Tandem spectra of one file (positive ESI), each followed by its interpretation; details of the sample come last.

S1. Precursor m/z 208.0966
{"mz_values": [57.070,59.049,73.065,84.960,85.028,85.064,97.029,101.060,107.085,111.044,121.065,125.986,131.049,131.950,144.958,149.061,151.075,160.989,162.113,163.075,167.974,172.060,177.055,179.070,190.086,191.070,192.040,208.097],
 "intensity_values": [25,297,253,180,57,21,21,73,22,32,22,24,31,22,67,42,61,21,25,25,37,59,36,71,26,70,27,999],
 "label": ["C4H9+","C3H7O+","C4H9O+","","C4H5O2+","C5H9O+","C5H5O2+","C5H9O2+","C8H11+","C6H7O2+ (C5H7NO lost)","C8H9O+ (C3H5NO2 lost)","","C9H7O+ (C2H7NO2 lost)","","","C9H9O2+ (C2H5NO lost)","C9H11O2+ (C2H3NO lost)","","","C10H11O2+ (CH3NO lost)","","","C10H9O3+ (CH5N lost)","C10H11O3+ (CH3N lost)","C11H12NO2+ (H2O lost)","C11H11O3+ (NH3 lost)","","precursor"]}
-> Composition C11H14NO3+; not identified further. Retention time: 1.4 min.

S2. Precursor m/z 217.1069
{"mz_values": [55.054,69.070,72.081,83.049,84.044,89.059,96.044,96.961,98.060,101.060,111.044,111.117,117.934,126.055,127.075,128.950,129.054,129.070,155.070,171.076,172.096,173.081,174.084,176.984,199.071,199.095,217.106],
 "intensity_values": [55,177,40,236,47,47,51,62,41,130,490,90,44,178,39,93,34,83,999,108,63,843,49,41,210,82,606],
 "label": ["C4H7+","C5H9+","","C5H7O+","","C4H9O2+","","","","C5H9O2+","C6H7O2+","C8H15+","","","","","","","C8H11O3+ (C2H6O2 lost)","","","C8H13O4+ (C2H4O lost)","","","","C10H15O4+ (H2O lost)","precursor"]}
-> Composition C10H17O5+; not identified further. Retention time: 1.5 min.

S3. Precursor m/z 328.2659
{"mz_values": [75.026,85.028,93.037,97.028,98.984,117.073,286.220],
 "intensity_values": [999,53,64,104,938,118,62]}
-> No annotation. Retention time: 1.6 min.

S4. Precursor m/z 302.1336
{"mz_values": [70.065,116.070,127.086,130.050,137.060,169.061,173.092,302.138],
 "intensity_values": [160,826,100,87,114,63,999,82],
 "label": ["C4H8N+","C5H10NO2+","C6H11N2O+","C5H8NO3+","C8H9O2+","C7H9N2O3+","C7H13N2O3+",""]}
-> C12H20N3O6+; most likely C12H19N3O6 as [M+H]+. No structure assigned. Retention time: 1.6 min.
Possible structures for C12H19N3O6 [M+H]+ (probability): NC(CCC(=O)NCC(=O)N1CCCC1C(=O)O)C(=O)O (in silico): 22%; something else: 78%

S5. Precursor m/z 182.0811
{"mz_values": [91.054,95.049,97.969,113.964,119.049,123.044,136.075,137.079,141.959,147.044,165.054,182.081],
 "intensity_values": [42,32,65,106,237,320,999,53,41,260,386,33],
 "label": ["C7H7+ (C2H5NO3 lost)","C6H7O+ (C3H5NO2 lost)","","","C8H7O+ (CH5NO2 lost)","C7H7O2+ (C2H5NO lost)","C8H10NO+ (CH2O2 lost)","","","C9H7O2+ (H2O + NH3 lost)","C9H9O3+ (NH3 lost)","precursor"]}
-> Neutral formula C9H11NO3 ([M+H]+); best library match Tyrosine, SMILES NC(Cc1ccc(O)cc1)C(=O)O. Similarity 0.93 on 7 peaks. Retention time: 1.6 min.

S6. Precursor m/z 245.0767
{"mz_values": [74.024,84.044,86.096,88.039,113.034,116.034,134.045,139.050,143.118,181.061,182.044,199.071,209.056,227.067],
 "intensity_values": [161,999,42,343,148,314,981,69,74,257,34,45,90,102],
 "label": ["C2H4NO2+","C4H6NO+","","C3H6NO2+","C4H5N2O2+","C4H6NO3+","C4H8NO4+","C6H7N2O2+","","C8H9N2O3+ (CH2O2 + H2O lost)","","C8H11N2O4+ (CH2O2 lost)","C9H9N2O4+ (2 H2O lost)","C9H11N2O5+ (H2O lost)"]}
-> Composition C9H13N2O6+; not identified further. Retention time: 1.6 min.

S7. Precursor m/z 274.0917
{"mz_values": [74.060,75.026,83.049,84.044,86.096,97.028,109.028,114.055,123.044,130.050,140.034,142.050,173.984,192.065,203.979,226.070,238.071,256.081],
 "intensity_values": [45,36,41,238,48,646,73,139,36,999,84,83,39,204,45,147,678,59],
 "label": ["C3H8NO+","","C5H7O+","C4H6NO+","C5H12N+","C5H5O2+","C6H5O2+","C5H8NO2+","","C5H8NO3+","C6H6NO3+","C6H8NO3+","","C10H10NO3+ (CH6O4 lost)","","C10H12NO5+ (CH4O2 lost)","C11H12NO5+ (2 H2O lost)","C11H14NO6+ (H2O lost)"]}
-> Composition C11H16NO7+; not identified further. Retention time: 1.6 min.
Possible structures for C11H17NO8 [M+H-H2O]+ (probability): N-Fructosyl pyroglutamate, O=C(O)C1CCC(=O)N1CC1(O)OC(CO)C(O)C1O: 12%; O=C(O)C1CCC(=O)N1CC1(O)OCC(O)C(O)C1O: 7%; O=C(CN1C(=O)CCC1C(=O)O)C(O)C(O)C(O)CO: 4%; something else: 77%

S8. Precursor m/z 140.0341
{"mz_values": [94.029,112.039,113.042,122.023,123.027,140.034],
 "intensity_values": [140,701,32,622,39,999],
 "label": ["C5H4NO+ (CH2O2 lost)","C5H6NO2+ (CO lost)","","C6H4NO2+ (H2O lost)","","precursor"]}
-> Composition C6H6NO3+; not identified further. Retention time: 1.6 min.

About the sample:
The study covers: Bacteria, Fungi
Mass spectrometer: Q Exactive Plus
Preparation in this study: Wood shavings (20 mg) extracted in 50/50 methanol/water overnight; swabs extracted in ethanol; dried and reconstituted in 5% acetonitrile/water with 0.1% formic acid; reverse phase LC-MS/MS on Q Exactive Plus.
Sample metadata: extract: 50% methanol soak; material: wood shavings extract; method: reverse phase LC-MS/MS, Q Exactive Plus
Data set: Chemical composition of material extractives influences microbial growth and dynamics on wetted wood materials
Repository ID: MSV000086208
